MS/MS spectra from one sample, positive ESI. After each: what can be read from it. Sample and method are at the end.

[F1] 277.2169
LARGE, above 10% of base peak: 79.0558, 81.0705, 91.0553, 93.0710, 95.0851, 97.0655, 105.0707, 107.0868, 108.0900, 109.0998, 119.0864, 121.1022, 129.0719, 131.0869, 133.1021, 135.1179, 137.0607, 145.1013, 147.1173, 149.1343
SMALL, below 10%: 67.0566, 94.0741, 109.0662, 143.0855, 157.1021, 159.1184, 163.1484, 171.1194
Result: Composition C18H29O2+; not identified further. Likely class: Fatty Acyls. RT = 6.1 min.
Fragment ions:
- 163.1484: C12H19+
- 159.1184: C12H15+
- 149.1343: C11H17+
- 147.1173: C11H15+
- 145.1013: C11H13+
- 143.0855: C11H11+
- 137.0607: C8H9O2+
- 135.1179: C10H15+
- 133.1021: C10H13+
- 131.0869: C10H11+
- 121.1022: C9H13+
- 119.0864: C9H11+
- 109.0662: C7H9O+
- 107.0868: C8H11+
- 105.0707: C8H9+
- 97.0655: C6H9O+
- 95.0851: C7H11+
- 93.0710: C7H9+
- 91.0553: C7H7+
- 81.0705: C6H9+

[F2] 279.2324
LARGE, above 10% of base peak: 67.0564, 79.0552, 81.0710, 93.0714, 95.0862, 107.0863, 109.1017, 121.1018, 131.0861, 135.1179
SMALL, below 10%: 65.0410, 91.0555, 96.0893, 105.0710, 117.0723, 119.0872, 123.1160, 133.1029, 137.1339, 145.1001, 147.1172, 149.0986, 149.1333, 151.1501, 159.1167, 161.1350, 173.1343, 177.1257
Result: Composition C18H31O2+; not identified further. Likely class: Fatty Acyls. RT = 6.5 min.
Fragment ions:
- 149.1333: C11H17+
- 147.1172: C11H15+
- 137.1339: C10H17+
- 135.1179: C10H15+
- 133.1029: C10H13+
- 131.0861: C10H11+
- 121.1018: C9H13+
- 119.0872: C9H11+
- 109.1017: C8H13+
- 107.0863: C8H11+
- 105.0710: C8H9+
- 95.0862: C7H11+
- 93.0714: C7H9+
- 91.0555: C7H7+
- 81.0710: C6H9+
- 79.0552: C6H7+

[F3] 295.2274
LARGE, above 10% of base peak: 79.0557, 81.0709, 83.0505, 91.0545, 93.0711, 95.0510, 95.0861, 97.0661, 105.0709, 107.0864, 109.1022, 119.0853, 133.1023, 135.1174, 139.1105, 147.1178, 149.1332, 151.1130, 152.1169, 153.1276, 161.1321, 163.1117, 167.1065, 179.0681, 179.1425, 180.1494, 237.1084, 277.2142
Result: Ion C18H31O3+, likely [M+H]+ of C18H30O3; structure open. RT = 6.6 min.
Fragment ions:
- 153.1276: C10H17O+
- 151.1130: C10H15O+
- 149.1332: C11H17+
- 147.1178: C11H15+
- 135.1174: C10H15+
- 133.1023: C10H13+
- 119.0853: C9H11+
- 109.1022: C8H13+
- 107.0864: C8H11+
- 105.0709: C8H9+
- 97.0661: C6H9O+
- 95.0861: C7H11+
- 93.0711: C7H9+
- 91.0545: C7H7+
- 83.0505: C5H7O+
- 81.0709: C6H9+

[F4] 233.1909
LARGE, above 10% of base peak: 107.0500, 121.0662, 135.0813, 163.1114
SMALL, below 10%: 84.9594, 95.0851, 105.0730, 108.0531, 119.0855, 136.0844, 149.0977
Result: Composition C16H25O+; not identified further. RT = 6.7 min.
Fragment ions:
- 149.0977: C10H13O+
- 135.0813: C9H11O+
- 121.0662: C8H9O+
- 107.0500: C7H7O+

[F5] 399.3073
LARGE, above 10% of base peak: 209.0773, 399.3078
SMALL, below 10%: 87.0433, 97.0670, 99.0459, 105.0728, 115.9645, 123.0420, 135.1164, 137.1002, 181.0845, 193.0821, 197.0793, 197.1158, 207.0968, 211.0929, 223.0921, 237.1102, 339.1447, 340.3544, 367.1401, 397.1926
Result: Not annotated. RT = 7.6 min

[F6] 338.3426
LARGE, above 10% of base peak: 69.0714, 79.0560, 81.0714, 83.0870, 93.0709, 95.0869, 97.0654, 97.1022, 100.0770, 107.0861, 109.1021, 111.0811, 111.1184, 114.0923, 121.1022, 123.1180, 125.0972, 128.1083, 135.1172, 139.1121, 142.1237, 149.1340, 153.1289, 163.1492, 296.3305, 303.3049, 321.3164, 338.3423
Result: Composition C22H44NO+; not identified further. Likely class: Fatty Acyls. RT = 9.1 min.
Fragment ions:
- 338.3423: precursor
- 321.3164: C22H41O+
- 163.1492: C12H19+
- 153.1289: C10H17O+
- 149.1340: C11H17+
- 142.1237: C8H16NO+
- 139.1121: C9H15O+
- 135.1172: C10H15+
- 128.1083: C7H14NO+
- 125.0972: C8H13O+
- 123.1180: C9H15+
- 121.1022: C9H13+
- 114.0923: C6H12NO+
- 111.1184: C8H15+
- 111.0811: C7H11O+
- 109.1021: C8H13+
- 107.0861: C8H11+
- 100.0770: C5H10NO+
- 97.1022: C7H13+
- 97.0654: C6H9O+
- 95.0869: C7H11+
- 93.0709: C7H9+
- 83.0870: C6H11+

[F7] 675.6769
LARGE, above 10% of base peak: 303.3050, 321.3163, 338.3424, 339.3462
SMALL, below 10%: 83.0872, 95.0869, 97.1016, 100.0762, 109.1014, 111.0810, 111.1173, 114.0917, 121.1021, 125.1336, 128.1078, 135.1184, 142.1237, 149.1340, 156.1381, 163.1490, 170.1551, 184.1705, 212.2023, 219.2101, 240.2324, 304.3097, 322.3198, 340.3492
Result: Composition C44H87N2O2+; not identified further. Likely class: Fatty Acyls. RT = 9.1 min.
Fragment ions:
- 338.3424: C22H44NO+
- 321.3163: C22H41O+
- 163.1490: C12H19+
- 149.1340: C11H17+
- 142.1237: C8H16NO+
- 135.1184: C10H15+
- 111.1173: C8H15+
- 97.1016: C7H13+

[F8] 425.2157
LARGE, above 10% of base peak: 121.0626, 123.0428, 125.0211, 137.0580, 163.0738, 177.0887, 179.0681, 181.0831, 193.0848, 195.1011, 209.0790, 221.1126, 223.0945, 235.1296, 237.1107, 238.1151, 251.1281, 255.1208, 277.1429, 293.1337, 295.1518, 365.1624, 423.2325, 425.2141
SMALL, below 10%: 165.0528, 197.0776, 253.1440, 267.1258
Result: Ion C20H34NaO8+, likely [M+Na]+ of C20H34O8; structure open. RT = 10.1 min.
Fragment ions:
- 425.2141: precursor
- 277.1429: C14H22NaO4+
- 255.1208: C11H20NaO5+
- 253.1440: C14H21O4+
- 251.1281: C12H20NaO4+
- 237.1107: C11H18NaO4+
- 223.0945: C10H16NaO4+
- 209.0790: C9H14NaO4+
- 195.1011: C9H16NaO3+
- 193.0848: C9H14NaO3+
- 179.0681: C8H12NaO3+
- 177.0887: C9H14NaO2+
- 165.0528: C7H10NaO3+
- 163.0738: C8H12NaO2+
- 137.0580: C6H10NaO2+
- 125.0211: C4H6NaO3+
- 123.0428: C5H8NaO2+
- 121.0626: C6H10NaO+

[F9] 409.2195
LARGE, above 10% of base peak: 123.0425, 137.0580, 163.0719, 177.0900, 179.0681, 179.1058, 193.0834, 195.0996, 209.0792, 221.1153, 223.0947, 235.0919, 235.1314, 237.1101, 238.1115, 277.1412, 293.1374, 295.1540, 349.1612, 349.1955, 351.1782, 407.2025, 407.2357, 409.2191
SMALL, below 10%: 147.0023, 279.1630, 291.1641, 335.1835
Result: No annotation. RT = 10.3 min

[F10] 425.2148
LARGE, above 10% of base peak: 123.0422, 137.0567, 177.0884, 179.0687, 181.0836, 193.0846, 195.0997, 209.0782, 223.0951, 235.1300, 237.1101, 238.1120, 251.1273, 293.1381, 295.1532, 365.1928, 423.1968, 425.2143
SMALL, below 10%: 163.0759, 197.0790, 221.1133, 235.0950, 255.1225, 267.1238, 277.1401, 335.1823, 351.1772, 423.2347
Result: Ion C20H34NaO8+, likely [M+Na]+ of C20H34O8; structure open. RT = 11.1 min.
Fragment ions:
- 425.2143: precursor
- 295.1532: C14H24NaO5+
- 293.1381: C14H22NaO5+
- 267.1238: C14H19O5+
- 255.1225: C11H20NaO5+
- 251.1273: C12H20NaO4+
- 237.1101: C11H18NaO4+
- 235.0950: C11H16NaO4+
- 223.0951: C10H16NaO4+
- 197.0790: C8H14NaO4+
- 195.0997: C9H16NaO3+
- 193.0846: C9H14NaO3+
- 179.0687: C8H12NaO3+
- 163.0759: C10H11O2+
- 123.0422: C5H8NaO2+

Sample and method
Organism: Ceratotherium simum simum
Instrument: maXis
Study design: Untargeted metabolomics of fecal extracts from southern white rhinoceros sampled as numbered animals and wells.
Run details: method: C18 RP-UHPLC, positive mode, Bruker maXis Impact; material: feces; extract: methanol
Title: SD Zoo - TheWilds - Maxis
